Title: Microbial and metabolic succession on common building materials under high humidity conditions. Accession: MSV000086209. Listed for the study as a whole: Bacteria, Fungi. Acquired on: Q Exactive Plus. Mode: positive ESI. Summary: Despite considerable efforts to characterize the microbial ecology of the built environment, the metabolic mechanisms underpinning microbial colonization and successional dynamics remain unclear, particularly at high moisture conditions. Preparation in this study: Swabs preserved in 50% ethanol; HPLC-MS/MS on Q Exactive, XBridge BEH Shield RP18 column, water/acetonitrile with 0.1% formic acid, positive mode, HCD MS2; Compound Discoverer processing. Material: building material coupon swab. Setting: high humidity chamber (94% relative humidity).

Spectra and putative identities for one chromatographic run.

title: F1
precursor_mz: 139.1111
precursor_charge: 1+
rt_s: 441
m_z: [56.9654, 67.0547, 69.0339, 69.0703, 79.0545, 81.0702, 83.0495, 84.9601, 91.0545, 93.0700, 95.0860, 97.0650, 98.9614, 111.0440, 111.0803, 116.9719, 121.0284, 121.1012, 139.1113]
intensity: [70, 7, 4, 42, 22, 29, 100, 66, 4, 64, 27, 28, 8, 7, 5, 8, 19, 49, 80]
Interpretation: Ion formula C9H15O+; adduct and structure open.
Chance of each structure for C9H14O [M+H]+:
Trans,cis-2,6-Nonadienal, CCC=CCCC=CC=O: 0.14
7-methyloct-6-en-1-yn-3-ol, C#CC(O)CCC=C(C)C: 0.05
CC(C)C1C=CC(=O)CC1: 0.05
not listed: 0.76
Fragment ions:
67.0547 C5H7+
69.0339 C4H5O+
69.0703 C5H9+
79.0545 C6H7+
81.0702 C6H9+
83.0495 C5H7O+
91.0545 C7H7+
93.0700 C7H9+
95.0860 C7H11+
97.0650 C6H9O+
111.0803 C7H11O+
121.1012 C9H13+
139.1113 C9H15O+ (precursor)

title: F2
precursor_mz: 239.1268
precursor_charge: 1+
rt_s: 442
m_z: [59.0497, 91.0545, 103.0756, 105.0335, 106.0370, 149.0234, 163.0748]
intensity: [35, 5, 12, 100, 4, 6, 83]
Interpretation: Ion C13H19O4+, likely [M+H]+ of C13H18O4; structure open.
Chance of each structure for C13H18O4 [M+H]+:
2-[2-(2-methoxyethoxy)ethoxy]-1-phenylethanone, COCCOCCOCC(=O)c1ccccc1: 0.14
1-(2-hydroxypropoxy)propan-2-yl benzoate, CC(O)COCC(C)OC(=O)c1ccccc1: 0.09
not listed: 0.77
Fragment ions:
59.0497 C3H7O+
91.0545 C7H7+
103.0756 C5H11O2+
105.0335 C7H5O+
163.0748 C10H11O2+

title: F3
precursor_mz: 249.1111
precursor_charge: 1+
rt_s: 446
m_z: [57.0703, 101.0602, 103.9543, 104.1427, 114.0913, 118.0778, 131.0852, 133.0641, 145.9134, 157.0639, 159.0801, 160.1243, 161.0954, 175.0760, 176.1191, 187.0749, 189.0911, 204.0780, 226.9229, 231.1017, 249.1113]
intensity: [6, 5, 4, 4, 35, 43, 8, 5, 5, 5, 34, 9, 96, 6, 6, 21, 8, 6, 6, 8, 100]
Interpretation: Ion formula C14H17O4+; adduct and structure open.
Chance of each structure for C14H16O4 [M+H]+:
COC(=O)C1(C)CCc2cc(OC)ccc2C1=O: 0.12
not listed: 0.88
Fragment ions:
57.0703 C4H9+
101.0602 C5H9O2+
118.0778 C9H10+•
131.0852 C10H11+
133.0641 C9H9O+
157.0639 C11H9O+
159.0801 C11H11O+
161.0954 C11H13O+
175.0760 C11H11O2+
187.0749 C12H11O2+
189.0911 C12H13O2+
231.1017 C14H15O3+
249.1113 C14H17O4+ (precursor)

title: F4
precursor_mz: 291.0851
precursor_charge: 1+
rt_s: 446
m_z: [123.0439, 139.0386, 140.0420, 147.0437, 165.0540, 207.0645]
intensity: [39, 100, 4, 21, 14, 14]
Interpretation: [M+H]+ of epicatechin (C15H14O6); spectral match. Oc1cc(O)c2c(c1)OC(c1ccc(O)c(O)c1)C(O)C2 The isomer 3`,4,4`,5,7-Pentahydroxyflavan (Oc1cc(O)c2c(c1)OC(c1ccc(O)c(O)c1)CC2O) fits about as well.
Fragment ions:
123.0439 C7H7O2+
139.0386 C7H7O3+
147.0437 C9H7O2+
165.0540 C9H9O3+
207.0645 C11H11O4+

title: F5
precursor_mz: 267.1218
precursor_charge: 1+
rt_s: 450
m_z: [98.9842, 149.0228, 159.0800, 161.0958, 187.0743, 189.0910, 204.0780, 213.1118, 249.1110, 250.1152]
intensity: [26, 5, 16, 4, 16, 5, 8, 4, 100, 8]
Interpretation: Ion C14H19O5+, likely [M+H]+ of C14H18O5; structure open.
Fragment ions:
149.0228 C8H5O3+
159.0800 C11H11O+
161.0958 C11H13O+
187.0743 C12H11O2+
189.0910 C12H13O2+
213.1118 C11H17O4+
249.1110 C14H17O4+

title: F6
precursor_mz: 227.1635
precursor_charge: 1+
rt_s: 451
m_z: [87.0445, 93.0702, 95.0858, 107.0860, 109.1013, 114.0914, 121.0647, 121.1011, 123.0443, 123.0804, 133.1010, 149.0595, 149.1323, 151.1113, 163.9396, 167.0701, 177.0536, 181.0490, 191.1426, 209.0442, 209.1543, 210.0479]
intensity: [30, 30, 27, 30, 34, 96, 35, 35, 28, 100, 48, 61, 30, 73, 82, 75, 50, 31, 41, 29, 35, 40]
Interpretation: Ion C13H23O3+, likely [M+H]+ of C13H22O3; structure open.
Fragment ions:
87.0445 C4H7O2+
93.0702 C7H9+
95.0858 C7H11+
107.0860 C8H11+
109.1013 C8H13+
121.0647 C8H9O+
121.1011 C9H13+
123.0443 C7H7O2+
123.0804 C8H11O+
133.1010 C10H13+
149.1323 C11H17+
151.1113 C10H15O+
191.1426 C13H19O+
209.1543 C13H21O2+

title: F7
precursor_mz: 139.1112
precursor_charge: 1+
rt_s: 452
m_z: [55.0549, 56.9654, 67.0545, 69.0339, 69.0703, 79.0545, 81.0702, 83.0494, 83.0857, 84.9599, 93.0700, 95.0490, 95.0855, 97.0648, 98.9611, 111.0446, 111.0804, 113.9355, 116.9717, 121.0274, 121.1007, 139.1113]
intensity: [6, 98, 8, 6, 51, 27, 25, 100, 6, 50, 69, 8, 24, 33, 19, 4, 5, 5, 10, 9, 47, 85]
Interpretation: Ion formula C9H15O+; adduct and structure open.
Chance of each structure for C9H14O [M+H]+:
Trans,cis-2,6-Nonadienal, CCC=CCCC=CC=O: 0.14
7-methyloct-6-en-1-yn-3-ol, C#CC(O)CCC=C(C)C: 0.05
CC(C)C1C=CC(=O)CC1: 0.05
not listed: 0.76
Fragment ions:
55.0549 C4H7+
67.0545 C5H7+
69.0339 C4H5O+
69.0703 C5H9+
79.0545 C6H7+
81.0702 C6H9+
83.0494 C5H7O+
83.0857 C6H11+
93.0700 C7H9+
95.0490 C6H7O+
95.0855 C7H11+
97.0648 C6H9O+
111.0804 C7H11O+
121.1007 C9H13+
139.1113 C9H15O+ (precursor)

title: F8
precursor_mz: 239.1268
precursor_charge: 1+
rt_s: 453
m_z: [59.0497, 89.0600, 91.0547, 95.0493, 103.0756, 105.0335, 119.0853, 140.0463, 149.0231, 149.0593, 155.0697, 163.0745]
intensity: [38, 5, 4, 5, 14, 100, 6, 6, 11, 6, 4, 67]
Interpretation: Ion C13H19O4+, likely [M+H]+ of C13H18O4; structure open.
Chance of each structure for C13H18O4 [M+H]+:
2-[2-(2-methoxyethoxy)ethoxy]-1-phenylethanone, COCCOCCOCC(=O)c1ccccc1: 0.14
1-(2-hydroxypropoxy)propan-2-yl benzoate, CC(O)COCC(C)OC(=O)c1ccccc1: 0.09
not listed: 0.77
Fragment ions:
59.0497 C3H7O+
89.0600 C4H9O2+
91.0547 C7H7+
95.0493 C6H7O+
103.0756 C5H11O2+
105.0335 C7H5O+
119.0853 C9H11+
149.0593 C9H9O2+
155.0697 C8H11O3+
163.0745 C10H11O2+
